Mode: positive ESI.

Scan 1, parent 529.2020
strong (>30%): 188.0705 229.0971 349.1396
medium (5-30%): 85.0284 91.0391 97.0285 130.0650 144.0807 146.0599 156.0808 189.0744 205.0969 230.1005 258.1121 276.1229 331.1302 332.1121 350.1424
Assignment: Ion C23H33N2O12+, likely [M+H]+ of C23H32N2O12; structure open. It comes off at 1.0 min.
Annotated peaks: 85.0284 = C4H5O2+; 91.0391 = C3H7O3+; 97.0285 = C5H5O2+; 130.0650 = C9H8N+; 144.0807 = C10H10N+; 146.0599 = C9H8NO+; 156.0808 = C11H10N+; 188.0705 = C11H10NO2+; 205.0969 = C11H13N2O2+; 229.0971 = C13H13N2O2+; 258.1121 = C15H16NO3+; 276.1229 = C15H18NO4+; 331.1302 = C17H19N2O5+; 332.1121 = C17H18NO6+; 349.1396 = C17H21N2O6+

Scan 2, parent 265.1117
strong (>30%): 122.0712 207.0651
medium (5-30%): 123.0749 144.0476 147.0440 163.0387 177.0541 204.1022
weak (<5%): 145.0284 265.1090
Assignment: The ion is C12H17N4OS+. It comes off at 1.2 min.
Annotated peaks: 122.0712 = C6H8N3+; 144.0476 = C6H10NOS+; 265.1090 = C12H17N4OS+ (precursor)

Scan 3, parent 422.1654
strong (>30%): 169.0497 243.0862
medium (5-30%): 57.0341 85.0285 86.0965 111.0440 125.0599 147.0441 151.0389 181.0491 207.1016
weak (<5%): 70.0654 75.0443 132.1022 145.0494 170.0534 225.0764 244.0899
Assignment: The ion is C17H28NO11+. It comes off at 1.3 min.
Annotated peaks: 57.0341 = C3H5O+; 75.0443 = C3H7O2+; 85.0285 = C4H5O2+; 111.0440 = C6H7O2+; 125.0599 = C7H9O2+; 145.0494 = C6H9O4+; 147.0441 = C9H7O2+; 151.0389 = C8H7O3+; 169.0497 = C8H9O4+; 181.0491 = C9H9O4+; 207.1016 = C12H15O3+; 225.0764 = C11H13O5+; 243.0862 = C11H15O6+

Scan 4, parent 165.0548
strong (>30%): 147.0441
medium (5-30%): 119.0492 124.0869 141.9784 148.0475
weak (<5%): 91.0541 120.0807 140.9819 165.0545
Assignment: The ion is C9H9O3+. It comes off at 1.2 min.
Annotated peaks: 119.0492 = C8H7O+ (CH2O2 lost); 147.0441 = C9H7O2+ (H2O lost); 165.0545 = C9H9O3+ (precursor)

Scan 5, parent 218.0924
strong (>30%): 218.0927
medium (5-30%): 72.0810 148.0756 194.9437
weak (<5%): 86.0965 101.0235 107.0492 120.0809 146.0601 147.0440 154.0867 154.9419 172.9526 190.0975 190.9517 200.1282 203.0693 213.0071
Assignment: Ion C11H12N3O2+, likely [M+H]+ of C11H11N3O2; structure open. It comes off at 1.3 min.
Candidates for C11H11N3O2 [M+H]+, with the chance of each: CN1C(=N)NC(=O)C1=Cc1ccc(O)cc1: 50%; something else: 50%
Annotated peaks: 107.0492 = C7H7O+; 120.0809 = C8H10N+ (C3H2N2O2 lost); 146.0601 = C9H8NO+ (C2H4N2O lost); 147.0440 = C9H7O2+ (C2H5N3 lost); 148.0756 = C9H10NO+ (C2H2N2O lost); 190.0975 = C10H12N3O+ (CO lost); 203.0693 = C10H9N3O2+•; 218.0927 = C11H12N3O2+ (precursor)

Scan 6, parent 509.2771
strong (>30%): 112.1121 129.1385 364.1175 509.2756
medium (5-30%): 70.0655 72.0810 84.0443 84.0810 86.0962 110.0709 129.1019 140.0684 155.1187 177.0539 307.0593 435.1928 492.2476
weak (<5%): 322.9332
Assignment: Ion C28H37N4O5+, likely [M+H]+ of C28H36N4O5; structure open. It comes off at 1.4 min.
Annotated peaks: 70.0655 = C4H8N+; 72.0810 = C4H10N+; 84.0443 = C4H6NO+; 84.0810 = C5H10N+; 86.0962 = C5H12N+; 110.0709 = C5H8N3+; 112.1121 = C7H14N+; 129.1019 = C6H13N2O+; 129.1385 = C7H17N2+; 155.1187 = C8H15N2O+; 177.0539 = C10H9O3+; 307.0593 = C18H11O5+; 364.1175 = C21H18NO5+; 435.1928 = C25H27N2O5+ (C3H10N2 lost); 492.2476 = C28H34N3O5+ (NH3 lost); 509.2756 = C28H37N4O5+ (precursor)

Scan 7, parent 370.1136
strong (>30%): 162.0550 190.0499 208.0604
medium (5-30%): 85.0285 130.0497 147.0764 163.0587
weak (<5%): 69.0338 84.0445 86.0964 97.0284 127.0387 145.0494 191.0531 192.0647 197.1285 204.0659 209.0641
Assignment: Ion C16H20NO9+, likely [M+H]+ of C16H19NO9; structure open. It comes off at 1.3 min.
Candidates for C16H19NO9 [M+H]+, with the chance of each: 7-hydroxy-2-oxindole-3-acetic acid beta-glucoside, O=C(O)CC1C(=O)Nc2c(OC3OC(CO)C(O)C(O)C3O)cccc21: 15%; something else: 85%
Annotated peaks: 85.0285 = C4H5O2+; 97.0284 = C5H5O2+; 127.0387 = C6H7O3+; 130.0497 = C5H8NO3+; 162.0550 = C9H8NO2+; 190.0499 = C10H8NO3+; 204.0659 = C11H10NO3+; 208.0604 = C10H10NO4+

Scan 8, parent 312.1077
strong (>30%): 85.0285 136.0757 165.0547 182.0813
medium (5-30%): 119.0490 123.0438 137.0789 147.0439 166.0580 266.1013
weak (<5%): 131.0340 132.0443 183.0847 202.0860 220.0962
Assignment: Level 3: related to the [M+H]+ ion of Glutamyltyrosine, NC(CCC(O)=NC(Cc1ccc(O)cc1)C(=O)O)C(=O)O, with +O -HN (+0.9840 Da). (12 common, 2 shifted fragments) That gives C14H17NO7 ([M+H]+). Suggests NH replaced by O (such as amide to acid). The scaffold is a hypothesis. It comes off at 1.2 min.
Annotated peaks: 85.0285 = C4H5O2+; 119.0490 = C8H7O+; 123.0438 = C7H7O2+; 131.0340 = C5H7O4+; 136.0757 = C8H10NO+; 147.0439 = C9H7O2+; 165.0547 = C9H9O3+; 182.0813 = C9H12NO3+; 202.0860 = C12H12NO2+

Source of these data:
Sample origin: Mus musculus
Acquired on: Q Exactive
Preparation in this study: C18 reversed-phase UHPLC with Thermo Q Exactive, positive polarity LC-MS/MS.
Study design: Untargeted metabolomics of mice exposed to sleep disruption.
Treatment: sleep disruption (group not specified)
Strain: C57BL/6N
Method: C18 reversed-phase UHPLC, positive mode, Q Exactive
Dataset: ONR MouseStudy
